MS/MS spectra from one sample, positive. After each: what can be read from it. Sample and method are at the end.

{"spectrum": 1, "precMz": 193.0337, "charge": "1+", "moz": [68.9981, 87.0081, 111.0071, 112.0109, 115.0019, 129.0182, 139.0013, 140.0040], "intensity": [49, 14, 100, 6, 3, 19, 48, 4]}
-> C6H8O7, seen as [M+H]+. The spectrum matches Citric acid, O=C(O)CC(O)(CC(=O)O)C(=O)O (MSI level 2). Compound class: Organic acids and derivatives > Carboxylic acids and derivatives. Retention 0.3 min.
Fragment ions: 87.0081 C3H3O3+; 111.0071 C5H3O3+ (CH6O4 lost); 115.0019 C4H3O4+ (C2H6O3 lost); 129.0182 C5H5O4+ (CH2O2 + H2O lost)

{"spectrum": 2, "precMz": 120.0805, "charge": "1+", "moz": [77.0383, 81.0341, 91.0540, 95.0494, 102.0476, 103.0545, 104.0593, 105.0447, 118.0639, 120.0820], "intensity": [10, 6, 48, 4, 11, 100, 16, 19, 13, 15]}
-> Ion formula C8H10N+; adduct and structure open. Retention 0.5 min.
Fragment ions: 77.0383 C6H5+ (C2H5N lost); 91.0540 C7H7+ (CH3N lost); 103.0545 C8H7+ (NH3 lost)

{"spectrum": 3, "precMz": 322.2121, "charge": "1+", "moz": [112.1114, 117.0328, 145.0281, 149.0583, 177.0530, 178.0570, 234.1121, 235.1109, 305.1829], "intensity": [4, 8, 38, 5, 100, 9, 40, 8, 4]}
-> Likely formula C17H27N3O3 ([M+H]+, ion C17H28N3O3+). Retention 0.8 min.
Chance of each structure for C17H27N3O3 [M+H]+: COc1cc(C=CC(=O)NCCCCNCCCN)ccc1O, p=36%; COc1cc(C=CC(=O)NCCCNCCCCN)ccc1O (in silico), p=13%; other, p=51%
Fragment ions: 117.0328 C8H5O+; 145.0281 C9H5O2+; 149.0583 C9H9O2+; 177.0530 C8H7N3O2+•; 234.1121 C13H16NO3+ (C4H12N2 lost)

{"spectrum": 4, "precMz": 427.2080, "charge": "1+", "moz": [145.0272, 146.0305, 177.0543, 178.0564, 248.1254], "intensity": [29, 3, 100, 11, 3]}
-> Likely formula C20H30N2O8 ([M+H]+, ion C20H31N2O8+). Class: Cinnamic acids and derivatives. Retention 0.8 min.
Chance of each structure for C20H30N2O8 [M+H]+: COc1cc(C=CC(=O)NCCCCNCC(=O)C(O)C(O)C(O)CO)ccc1O (in silico), p=21%; other, p=79%
Fragment ions: 145.0272 C9H5O2+; 177.0543 C10H9O3+

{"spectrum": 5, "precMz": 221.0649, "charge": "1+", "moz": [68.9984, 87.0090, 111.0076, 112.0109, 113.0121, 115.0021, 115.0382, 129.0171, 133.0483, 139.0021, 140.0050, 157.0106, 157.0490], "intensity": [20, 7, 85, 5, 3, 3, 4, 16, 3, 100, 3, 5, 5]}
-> Likely formula C8H12O7 ([M+H]+, ion C8H13O7+). Class: Carboxylic acids and derivatives. Retention 0.9 min.
Chance of each structure for C8H12O7 [M+H]+: 2-(2-ethoxy-2-oxoethyl)-2-hydroxybutanedioic acid, CCOC(=O)CC(O)(CC(=O)O)C(=O)O, p=40%; Citronensauredimethylester, COC(=O)CC(O)(CC(=O)OC)C(=O)O, p=4%; 3-ethoxycarbonyl-3-hydroxypentanedioic acid, CCOC(=O)C(O)(CC(=O)O)CC(=O)O, p=3%; other, p=53%
Fragment ions: 111.0076 C5H3O3+; 129.0171 C5H5O4+ (C3H8O3 lost); 157.0490 C7H9O4+ (CH2O2 + H2O lost)

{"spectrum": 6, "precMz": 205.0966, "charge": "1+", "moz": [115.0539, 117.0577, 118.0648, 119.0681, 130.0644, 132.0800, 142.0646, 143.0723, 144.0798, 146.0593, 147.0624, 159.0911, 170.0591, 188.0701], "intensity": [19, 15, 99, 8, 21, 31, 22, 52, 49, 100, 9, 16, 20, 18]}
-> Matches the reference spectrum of Tryptophan. Formula C11H12N2O2, ion [M+H]+, structure NC(Cc1c[nH]c2ccccc12)C(=O)O. Belongs to Indoles and derivatives. Retention 0.9 min.
Fragment ions: 115.0539 C9H7+ (C2H6N2O2 lost); 117.0577 C8H7N+•; 118.0648 C8H8N+ (piece *c1c[nH]c2ccccc12); 130.0644 C9H8N+ indolylmethyl (quinolinium); 132.0800 C9H10N+ (piece *Cc1c[nH]c2ccccc12); 142.0646 C10H8N+ (CH5NO2 lost); 143.0723 C10H9N+•; 144.0798 C10H10N+ (CH3NO2 lost); 146.0593 C9H8NO+ (C2H5NO lost); 159.0911 C10H11N2+ tryptophan immonium; 170.0591 C11H8NO+ (H2O + NH3 lost); 188.0701 C11H10NO2+ (NH3 lost)

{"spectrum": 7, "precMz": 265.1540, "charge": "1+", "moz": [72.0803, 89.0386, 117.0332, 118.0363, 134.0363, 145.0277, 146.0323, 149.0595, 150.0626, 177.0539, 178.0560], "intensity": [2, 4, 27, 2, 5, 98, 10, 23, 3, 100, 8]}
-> Level 2: Feruloylputrescine | C14H20N2O3 | [M+H]+ | COc1cc(C=CC(=O)NCCCCN)ccc1O. Belongs to Phenylpropanoids and polyketides > Cinnamic acids and derivatives. Retention 1.1 min.
Fragment ions: 72.0803 C4H10N+ (piece *CCCCN); 89.0386 C7H5+; 117.0332 C8H5O+; 145.0277 C9H5O2+; 149.0595 C9H9O2+ (piece *C=Cc1ccc(O)c(OC)c1); 177.0539 C10H9O3+ feruloyl acylium

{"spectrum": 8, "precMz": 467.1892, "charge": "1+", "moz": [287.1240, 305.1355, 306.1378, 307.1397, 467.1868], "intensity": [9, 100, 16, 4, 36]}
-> Likely formula C21H32O10 ([M+Na]+, ion C21H32NaO10+). Retention 1.6 min.
Fragment ions: 287.1240 C15H20NaO4+; 305.1355 C15H22NaO5+; 467.1868 C21H32NaO10+ (precursor)

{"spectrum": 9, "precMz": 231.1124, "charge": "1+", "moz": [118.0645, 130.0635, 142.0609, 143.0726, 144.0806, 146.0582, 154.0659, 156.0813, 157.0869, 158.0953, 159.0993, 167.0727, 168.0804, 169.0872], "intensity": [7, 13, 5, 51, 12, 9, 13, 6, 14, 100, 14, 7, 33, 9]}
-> [M+H]+ of Tetrahydroharman-3-carboxylic acid (C13H14N2O2); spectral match. C(=O)(O)C1Cc2c([nH]c3ccccc23)C(C)N1. Class: Alkaloids and derivatives > Harmala alkaloids. Retention 1.9 min.
Fragment ions: 118.0645 C8H8N+; 143.0726 C10H9N+•; 144.0806 C10H10N+ (C3H5NO2 lost); 156.0813 C11H10N+ (C2H5NO2 lost); 158.0953 C11H12N+ (C2H3NO2 lost); 168.0804 C12H10N+ (CH5NO2 lost)

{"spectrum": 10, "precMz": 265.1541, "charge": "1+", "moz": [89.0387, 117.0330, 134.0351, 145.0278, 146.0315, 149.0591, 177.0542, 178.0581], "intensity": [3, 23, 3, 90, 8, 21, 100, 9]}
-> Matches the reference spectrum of Feruloylputrescine. Formula C14H20N2O3, ion [M+H]+, structure COc1cc(C=CC(=O)NCCCCN)ccc1O. Class: Phenylpropanoids and polyketides / Cinnamic acids and derivatives. Retention 1.9 min.
Fragment ions: 89.0387 C7H5+; 117.0330 C8H5O+; 145.0278 C9H5O2+; 149.0591 C9H9O2+ (piece *C=Cc1ccc(O)c(OC)c1); 177.0542 C10H9O3+ feruloyl acylium

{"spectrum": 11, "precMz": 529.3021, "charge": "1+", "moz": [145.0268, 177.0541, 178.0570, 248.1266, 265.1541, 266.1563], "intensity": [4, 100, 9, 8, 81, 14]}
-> Ion formula C28H41N4O6+; adduct and structure open. Class: Cinnamic acids and derivatives. Retention 1.9 min.
Fragment ions: 177.0541 C10H9O3+; 248.1266 C14H18NO3+; 265.1541 C14H21N2O3+

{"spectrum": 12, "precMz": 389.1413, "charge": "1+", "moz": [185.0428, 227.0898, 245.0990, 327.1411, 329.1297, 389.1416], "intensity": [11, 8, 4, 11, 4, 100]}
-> Likely formula C15H26O10 ([M+Na]+, ion C15H26NaO10+). Retention 2.0 min.
Chance of each structure for C15H26O10 [M+Na]+: CC(C)OC1OC(COC(=O)CC(C)(O)CC(=O)O)C(O)C(O)C1O, p=17%; CC(C)OC1OC(CO)C(OC(=O)CC(C)(O)CC(=O)O)C(O)C1O, p=17%; other, p=66%
Fragment ions: 185.0428 C8H9O5+; 227.0898 C11H15O5+; 245.0990 C9H18NaO6+; 327.1411 C14H24NaO7+ (CH2O3 lost); 389.1416 C15H26NaO10+ (precursor)

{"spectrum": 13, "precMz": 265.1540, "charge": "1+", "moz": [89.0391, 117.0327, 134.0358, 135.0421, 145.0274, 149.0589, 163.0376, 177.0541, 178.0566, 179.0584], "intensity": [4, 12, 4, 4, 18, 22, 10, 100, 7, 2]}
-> [M+H]+ of Feruloylputrescine (C14H20N2O3); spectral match. COc1cc(C=CC(=O)NCCCCN)ccc1O. Class: Cinnamic acids and derivatives. Retention 2.6 min.
Fragment ions: 117.0327 C8H5O+; 145.0274 C9H5O2+; 149.0589 C9H9O2+ (piece *C=Cc1ccc(O)c(OC)c1); 177.0541 C10H9O3+ feruloyl acylium

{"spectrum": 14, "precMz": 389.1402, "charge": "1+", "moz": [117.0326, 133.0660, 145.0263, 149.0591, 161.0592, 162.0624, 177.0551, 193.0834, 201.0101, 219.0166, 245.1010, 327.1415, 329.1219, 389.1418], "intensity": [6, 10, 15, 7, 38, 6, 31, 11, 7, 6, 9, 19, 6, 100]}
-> Likely formula C15H26O10 ([M+Na]+, ion C15H26NaO10+). Retention 2.6 min.
Chance of each structure for C15H26O10 [M+Na]+: CC(C)OC1OC(COC(=O)CC(C)(O)CC(=O)O)C(O)C(O)C1O, p=20%; CC(C)OC1OC(CO)C(OC(=O)CC(C)(O)CC(=O)O)C(O)C1O, p=5%; other, p=75%
Fragment ions: 117.0326 C8H5O+; 149.0591 C9H9O2+; 161.0592 C10H9O2+; 177.0551 C10H9O3+; 193.0834 C9H14NaO3+; 245.1010 C11H17O6+; 327.1415 C14H24NaO7+ (CH2O3 lost); 329.1219 C15H21O8+ (H5NaO2 lost); 389.1418 C15H26NaO10+ (precursor)

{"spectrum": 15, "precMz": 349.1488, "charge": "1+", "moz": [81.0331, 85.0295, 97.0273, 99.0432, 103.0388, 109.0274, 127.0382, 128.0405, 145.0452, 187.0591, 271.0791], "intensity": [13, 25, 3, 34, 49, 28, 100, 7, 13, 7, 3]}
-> Ion formula C15H25O9+; adduct and structure open. Retention 2.6 min.
Chance of each structure for C15H26O10 [M+H-H2O]+: CC(C)OC1OC(COC(=O)CC(C)(O)CC(=O)O)C(O)C(O)C1O, p=30%; CC(C)OC1OC(CO)C(OC(=O)CC(C)(O)CC(=O)O)C(O)C1O, p=7%; other, p=63%
Fragment ions: 81.0331 C5H5O+; 99.0432 C5H7O2+; 103.0388 C4H7O3+; 109.0274 C6H5O2+; 127.0382 C6H7O3+; 187.0591 C8H11O5+

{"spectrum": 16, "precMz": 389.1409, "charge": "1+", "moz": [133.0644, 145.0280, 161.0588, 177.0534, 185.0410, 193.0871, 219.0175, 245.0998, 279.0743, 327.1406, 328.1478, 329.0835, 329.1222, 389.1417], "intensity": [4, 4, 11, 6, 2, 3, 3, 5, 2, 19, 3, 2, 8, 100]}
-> Likely formula C15H26O10 ([M+Na]+, ion C15H26NaO10+). Retention 2.6 min.
Chance of each structure for C15H26O10 [M+Na]+: CC(C)OC1OC(COC(=O)CC(C)(O)CC(=O)O)C(O)C(O)C1O, p=38%; CC(C)OC1OC(CO)C(OC(=O)CC(C)(O)CC(=O)O)C(O)C1O, p=10%; other, p=52%
Fragment ions: 133.0644 C9H9O+; 145.0280 C9H5O2+; 161.0588 C10H9O2+; 177.0534 C10H9O3+; 185.0410 C6H10NaO5+; 327.1406 C14H24NaO7+ (CH2O3 lost); 329.0835 C12H18NaO9+ (C3H8O lost); 329.1222 C15H21O8+ (H5NaO2 lost); 389.1417 C15H26NaO10+ (precursor)

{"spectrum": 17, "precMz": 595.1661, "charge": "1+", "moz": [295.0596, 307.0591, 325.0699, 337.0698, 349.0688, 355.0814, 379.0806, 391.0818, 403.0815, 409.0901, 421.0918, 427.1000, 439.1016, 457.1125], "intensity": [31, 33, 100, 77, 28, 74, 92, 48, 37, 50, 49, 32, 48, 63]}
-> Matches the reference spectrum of Vicenin 2. Formula C27H30O15, ion [M+H]+, structure O=c1cc(-c2ccc(O)cc2)oc2c(C3OC(CO)C(O)C(O)C3O)c(O)c(C3OC(CO)C(O)C(O)C3O)c(O)c12. The spectrum does not separate it from 5,7-dihydroxy-3-(4-hydroxyphenyl)-6,8-bis[3,4,5-trihydroxy-6-(hydroxymethyl)oxan-2-yl]chromen-4-one (O=c1c(-c2ccc(O)cc2)coc2c(C3OC(CO)C(O)C(O)C3O)c(O)c(C3OC(CO)C(O)C(O)C3O)c(O)c12). Class: Flavonoids. Retention 3.4 min.
Fragment ions: 295.0596 C17H11O5+; 307.0591 C18H11O5+; 325.0699 C18H13O6+; 337.0698 C19H13O6+; 355.0814 C19H15O7+; 427.1000 C22H19O9+; 457.1125 C23H21O10+

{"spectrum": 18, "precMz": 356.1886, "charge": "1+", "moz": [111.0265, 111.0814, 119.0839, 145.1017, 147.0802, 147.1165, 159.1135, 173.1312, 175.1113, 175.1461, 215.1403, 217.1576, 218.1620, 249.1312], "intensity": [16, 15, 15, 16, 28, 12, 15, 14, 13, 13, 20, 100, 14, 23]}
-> Ion formula C18H30NO4S+; adduct and structure open. Retention 3.6 min.
Fragment ions: 111.0265 C6H7S+; 145.1017 C11H13+; 147.0802 C10H11O+; 147.1165 C11H15+; 173.1312 C13H17+; 175.1113 C12H15O+; 217.1576 C15H21O+; 249.1312 C15H21OS+

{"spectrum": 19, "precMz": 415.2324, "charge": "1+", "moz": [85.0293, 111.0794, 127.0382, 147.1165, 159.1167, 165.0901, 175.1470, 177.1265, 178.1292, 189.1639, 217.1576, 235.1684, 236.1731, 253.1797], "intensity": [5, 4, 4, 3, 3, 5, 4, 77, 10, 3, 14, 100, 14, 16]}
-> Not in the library, but it fragments like 3,5,5-Trimethyl-4-[3-(beta-D-glucopyranosyloxy)butyl]-2-cyclohexene-1-one (CC1=CC(=O)CC(C)(C)C1CCC(C)OC1OC(CO)C(O)C(O)C1O) offset by +42.0106 = +C2H2O. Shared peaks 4, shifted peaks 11. Likely C21H34O8, observed as [M+H]+. The formula is firmer than the structure. Retention 3.7 min.
Fragment ions: 111.0794 C7H11O+; 127.0382 C6H7O3+; 165.0901 C10H13O2+; 175.1470 C13H19+; 177.1265 C12H17O+; 217.1576 C15H21O+; 235.1684 C15H23O2+; 253.1797 C15H25O3+

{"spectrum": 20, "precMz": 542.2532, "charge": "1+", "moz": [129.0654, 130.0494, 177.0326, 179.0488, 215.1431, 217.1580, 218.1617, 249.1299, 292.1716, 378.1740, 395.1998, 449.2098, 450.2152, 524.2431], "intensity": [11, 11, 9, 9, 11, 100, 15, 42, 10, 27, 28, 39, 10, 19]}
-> Likely formula C25H39N3O8S ([M+H]+, ion C25H40N3O8S+). Class: Carboxylic acids and derivatives. Retention 3.8 min.
Fragment ions: 129.0654 C5H9N2O2+; 130.0494 C5H8NO3+; 215.1431 C15H19O+; 217.1580 C15H21O+; 249.1299 C15H21OS+; 292.1716 C17H26NOS+; 378.1740 C20H28NO4S+; 395.1998 C20H31N2O4S+; 449.2098 C23H33N2O5S+ (C2H7NO3 lost); 524.2431 C25H38N3O7S+ (H2O lost)

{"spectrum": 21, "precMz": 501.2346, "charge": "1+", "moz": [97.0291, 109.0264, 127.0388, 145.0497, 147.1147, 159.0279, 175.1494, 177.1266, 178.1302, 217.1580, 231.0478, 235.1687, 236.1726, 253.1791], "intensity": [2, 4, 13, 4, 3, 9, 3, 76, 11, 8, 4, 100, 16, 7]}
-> Ion formula C24H37O11+; adduct and structure open. Retention 4.0 min.
Fragment ions: 127.0388 C6H7O3+; 145.0497 C6H9O4+; 159.0279 C6H7O5+; 177.1266 C12H17O+; 217.1580 C15H21O+; 235.1687 C15H23O2+; 253.1791 C15H25O3+

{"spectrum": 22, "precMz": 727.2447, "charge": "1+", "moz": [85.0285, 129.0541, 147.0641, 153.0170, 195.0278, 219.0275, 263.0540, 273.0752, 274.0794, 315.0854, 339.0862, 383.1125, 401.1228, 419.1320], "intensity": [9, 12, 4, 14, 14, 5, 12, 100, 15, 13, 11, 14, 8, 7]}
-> Likely formula C33H42O18 ([M+H]+, ion C33H43O18+). Class: Flavonoids. Retention 4.0 min.
Chance of each structure for C33H42O18 [M+H]+: Naringin 6''-rhamnoside, CC1OC(OCC2OC(Oc3cc(O)c4c(c3)OC(c3ccc(O)cc3)CC4=O)C(OC3OC(C)C(O)C(O)C3O)C(O)C2O)C(O)C(O)C1O, p=16%; CC1OC(OC2C(OC3C(Oc4cc(O)c5c(c4)OC(c4ccc(O)cc4)CC5=O)OC(CO)C(O)C3O)OC(C)C(O)C2O)C(O)C(O)C1O (in silico), p=4%; other, p=80%
Fragment ions: 85.0285 C4H5O2+; 129.0541 C6H9O3+; 147.0641 C6H11O4+; 153.0170 C7H5O4+; 195.0278 C9H7O5+; 219.0275 C11H7O5+; 263.0540 C13H11O6+; 273.0752 C15H13O5+; 315.0854 C17H15O6+; 339.0862 C19H15O6+; 383.1125 C21H19O7+; 401.1228 C21H21O8+; 419.1320 C21H23O9+

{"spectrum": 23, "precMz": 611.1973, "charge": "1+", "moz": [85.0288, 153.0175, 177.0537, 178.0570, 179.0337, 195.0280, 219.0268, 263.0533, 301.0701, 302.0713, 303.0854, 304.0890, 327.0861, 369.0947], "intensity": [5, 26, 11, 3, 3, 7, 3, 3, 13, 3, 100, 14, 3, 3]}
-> Level 2: Hesperidin | C28H34O15 | [M+H]+ | COc1ccc(C2CC(=O)c3c(O)cc(OC4OC(COC5OC(C)C(O)C(O)C5O)C(O)C(O)C4O)cc3O2)cc1O Could also be Neohesperidin (COc1ccc(C2CC(=O)c3c(O)cc(OC4OC(CO)C(O)C(O)C4OC4OC(C)C(O)C(O)C4O)cc3O2)cc1O). Belongs to Phenylpropanoids and polyketides > Flavonoids. Retention 4.1 min.
Fragment ions: 85.0288 C4H5O2+; 153.0175 C7H5O4+; 177.0537 C10H9O3+; 179.0337 C9H7O4+; 195.0280 C9H7O5+; 263.0533 C13H11O6+; 301.0701 C16H13O6+; 303.0854 C16H15O6+; 327.0861 C18H15O6+; 369.0947 C20H17O7+

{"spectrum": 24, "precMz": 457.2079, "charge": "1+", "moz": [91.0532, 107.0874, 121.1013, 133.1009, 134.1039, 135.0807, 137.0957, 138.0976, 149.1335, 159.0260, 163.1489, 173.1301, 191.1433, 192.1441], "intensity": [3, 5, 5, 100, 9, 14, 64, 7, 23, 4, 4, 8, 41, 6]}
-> Ion formula C22H33O10+; adduct and structure open. Class: Fatty Acyls. Retention 4.2 min.
Fragment ions: 121.1013 C9H13+; 133.1009 C10H13+; 135.0807 C9H11O+; 137.0957 C9H13O+; 191.1433 C13H19O+

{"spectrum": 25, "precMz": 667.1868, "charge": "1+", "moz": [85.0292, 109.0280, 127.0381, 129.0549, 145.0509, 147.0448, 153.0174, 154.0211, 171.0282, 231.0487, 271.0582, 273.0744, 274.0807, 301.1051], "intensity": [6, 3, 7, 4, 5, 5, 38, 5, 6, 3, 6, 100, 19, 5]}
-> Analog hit: Melitidin | CC1OC(OC2C(Oc3cc(O)c4c(c3)OC(c3ccc(O)cc3)CC4=O)OC(COC(=O)CC(C)(O)CC(=O)O)C(O)C2O)C(O)C(O)C1O | [M+H]+ | delta -58.0419 | -C3H6O. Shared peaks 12, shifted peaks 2. Formula C30H34O17, [M+H]+. The link is tentative. Retention 4.3 min.
Fragment ions: 109.0280 C6H5O2+; 127.0381 C6H7O3+; 129.0549 C6H9O3+; 153.0174 C7H5O4+; 171.0282 C7H7O5+; 231.0487 C9H11O7+; 273.0744 C15H13O5+

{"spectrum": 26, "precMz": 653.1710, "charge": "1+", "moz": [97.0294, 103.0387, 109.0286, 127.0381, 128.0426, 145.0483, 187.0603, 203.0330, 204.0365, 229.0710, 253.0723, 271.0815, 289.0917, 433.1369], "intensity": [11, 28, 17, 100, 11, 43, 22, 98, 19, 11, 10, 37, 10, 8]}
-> Likely formula C29H32O17 ([M+H]+, ion C29H33O17+). Class: Saccharolipids. Retention 4.4 min.
Fragment ions: 103.0387 C4H7O3+; 109.0286 C6H5O2+; 127.0381 C6H7O3+; 145.0483 C6H9O4+; 187.0603 C8H11O5+; 203.0330 C11H7O4+; 229.0710 C10H13O6+; 271.0815 C12H15O7+; 289.0917 C12H17O8+

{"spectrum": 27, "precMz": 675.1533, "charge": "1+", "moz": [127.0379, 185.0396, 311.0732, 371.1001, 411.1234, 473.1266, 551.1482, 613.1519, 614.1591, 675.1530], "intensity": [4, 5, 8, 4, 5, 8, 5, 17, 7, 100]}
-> Likely formula C29H32O17 ([M+Na]+, ion C29H32NaO17+). Retention 4.4 min.
Fragment ions: 127.0379 C6H7O3+; 311.0732 C12H16NaO8+; 551.1482 C27H28NaO11+; 613.1519 C28H30NaO14+ (CH2O3 lost); 614.1591 C28H31NaO14+•; 675.1530 C29H32NaO17+ (precursor)

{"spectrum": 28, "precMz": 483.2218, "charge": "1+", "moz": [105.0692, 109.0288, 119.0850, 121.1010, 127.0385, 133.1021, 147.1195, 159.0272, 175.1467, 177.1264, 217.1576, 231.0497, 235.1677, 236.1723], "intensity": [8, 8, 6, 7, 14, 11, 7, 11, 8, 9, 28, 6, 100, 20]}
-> Ion formula C24H35O10+; adduct and structure open. Class: Prenol lipids. Retention 4.5 min.
Fragment ions: 105.0692 C8H9+; 109.0288 C6H5O2+; 119.0850 C9H11+; 121.1010 C9H13+; 127.0385 C6H7O3+; 175.1467 C13H19+; 177.1264 C12H17O+; 217.1576 C15H21O+; 231.0497 C9H11O7+; 235.1677 C15H23O2+

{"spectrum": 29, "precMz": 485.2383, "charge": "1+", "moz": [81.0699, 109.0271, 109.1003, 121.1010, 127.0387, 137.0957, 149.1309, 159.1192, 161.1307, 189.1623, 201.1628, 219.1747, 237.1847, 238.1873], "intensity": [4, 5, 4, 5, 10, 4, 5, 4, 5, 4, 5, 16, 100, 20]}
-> Ion formula C24H37O10+; adduct and structure open. Class: Prenol lipids. Retention 4.6 min.
Fragment ions: 109.0271 C6H5O2+; 121.1010 C9H13+; 127.0387 C6H7O3+; 137.0957 C9H13O+; 201.1628 C15H21+; 219.1747 C15H23O+; 237.1847 C15H25O2+

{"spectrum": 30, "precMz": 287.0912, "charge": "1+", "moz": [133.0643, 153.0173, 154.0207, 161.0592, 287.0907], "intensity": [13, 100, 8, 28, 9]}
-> Putatively isosakuranetin (C16H14O5, [M+H]+): O1c2cc(O)cc(O)c2C(=O)CC1c1ccc(OC)cc1. Class: Flavonoids. Retention 4.6 min.
Fragment ions: 133.0643 C9H9O+; 153.0173 C7H5O4+; 161.0592 C10H9O2+; 287.0907 C16H15O5+ (precursor)

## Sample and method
Source given for the study: food metagenome
Instrument: maXis
Study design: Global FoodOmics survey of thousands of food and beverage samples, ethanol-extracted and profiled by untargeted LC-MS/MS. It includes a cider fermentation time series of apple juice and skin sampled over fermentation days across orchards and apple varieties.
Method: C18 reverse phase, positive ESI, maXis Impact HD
Extract: ethanol-water
Material: food
Title: GFOP - Food - Plate1-26;28
Tags: Food, Global FoodOmics, GFOP, Beverage
